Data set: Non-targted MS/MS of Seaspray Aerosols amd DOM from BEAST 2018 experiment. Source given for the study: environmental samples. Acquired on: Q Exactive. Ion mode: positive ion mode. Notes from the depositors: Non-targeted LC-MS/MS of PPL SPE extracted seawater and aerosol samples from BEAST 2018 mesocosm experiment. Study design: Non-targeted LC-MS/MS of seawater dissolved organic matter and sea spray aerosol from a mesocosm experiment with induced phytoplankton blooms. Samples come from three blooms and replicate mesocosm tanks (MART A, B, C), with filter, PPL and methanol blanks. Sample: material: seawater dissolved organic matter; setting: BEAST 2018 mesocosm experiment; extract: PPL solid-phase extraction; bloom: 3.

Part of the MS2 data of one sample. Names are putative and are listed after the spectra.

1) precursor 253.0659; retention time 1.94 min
78.9668:15% <CH3S2+ (C7H14N2O3 lost)>;
88.0211:11% <C3H6NS+ (C5H11NO3S lost)>;
134.0261:100% <C4H8NO2S+ (C4H9NOS lost)>;
136.0240:47% <C4H10NS2+ (C4H7NO3 lost)>;
150.9873:15% <C4H7O2S2+ (C4H10N2O lost)>;
176.0364:9% <C6H10NO3S+ (C2H7NS lost)>;
178.0342:10% <C6H12NOS2+ (C2H5NO2 lost)>;
182.0292:69% <C5H12NO2S2+ (C3H5NO lost)>;
206.0291:15% <C7H12NO2S2+ (CH5NO lost)>;
253.0652:16% <C8H17N2O3S2+ (precursor)>
2) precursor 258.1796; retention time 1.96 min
96.0801:11% <C6H10N+ (C6H14N2O3 lost)>;
100.0750:5% <C5H10NO+ (C7H14N2O2 lost)>;
111.0432:4% <C6H7O2+ (C6H17N3O lost)>;
114.0906:100% <C6H12NO+ (C6H12N2O2 lost)>;
128.0697:15% <C6H10NO2+ (C6H14N2O lost)>;
131.1170:7% <C6H15N2O+ (C6H9NO2 lost)>;
206.1162:8%;
224.1266:13%;
241.1531:36% <C12H21N2O3+ (NH3 lost)>;
258.1787:14% <C12H24N3O3+ (precursor)>
3) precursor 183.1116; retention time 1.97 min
113.9629:19%;
124.0748:72% <C7H10NO+ (C2H5NO lost)>;
131.9733:11%;
141.1012:100% <C7H13N2O+ (C2H2O lost)>;
141.9576:3%;
159.9680:5%;
165.1011:16% <C9H13N2O+ (H2O lost)>;
183.1114:37% <C9H15N2O2+ (precursor)>
4) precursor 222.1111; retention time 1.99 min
91.0536:31% <C7H7+ (C5H9NO3 lost)>;
105.0693:2%;
130.0854:9% <C6H12NO2+ (C6H4O lost)>;
147.0668:13% <C9H9NO+•>;
148.0744:4%;
161.0824:9%;
176.1058:69% <C11H14NO+ (CH2O2 lost)>;
190.0842:3%;
204.1007:91% <C12H14NO2+ (H2O lost)>;
222.1112:100% <C12H16NO3+ (precursor)>
5) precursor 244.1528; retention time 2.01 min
85.0280:13% <C4H5O2+ (C8H17NO2 lost)>;
86.0959:27% <C5H12N+ (C7H10O4 lost)>;
102.0542:37% <C4H8NO2+ (C8H14O2 lost)>;
129.1012:11%;
130.0854:18% <C6H12NO2+ (C6H10O2 lost)>;
138.0904:39% <C8H12NO+ (C4H10O3 lost)>;
170.1164:99% <C9H16NO2+ (C3H6O2 lost)>;
176.0905:53% <C7H14NO4+ (C5H8 lost)>;
226.1784:22%;
244.1523:100% <C12H22NO4+ (precursor)>

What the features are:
1 (253.0659): C8H17N2O3S2+; most likely C8H16N2O3S2 as [M+H]+. No structure assigned. Likely class: Carboxylic acids and derivatives. Estimated probability 0.99.
2 (258.1796): C12H24N3O3+; most likely C12H23N3O3 as [M+H]+. No structure assigned. Likely class: Fatty Acyls. Estimated probability 0.97.
Possible structures for C12H23N3O3 [M+H]+ (probability): 0.18 NC(=O)CCCCCNC(=O)CCCCC(N)=O (in silico) | 0.82 something else
3 (183.1116): C9H15N2O2+; most likely C9H14N2O2 as [M+H]+. No structure assigned. Estimated probability 0.77.
4 (222.1111): C12H16NO3+; most likely C12H15NO3 as [M+H]+. No structure assigned.
5 (244.1528): Composition C12H22NO4+; not identified further.
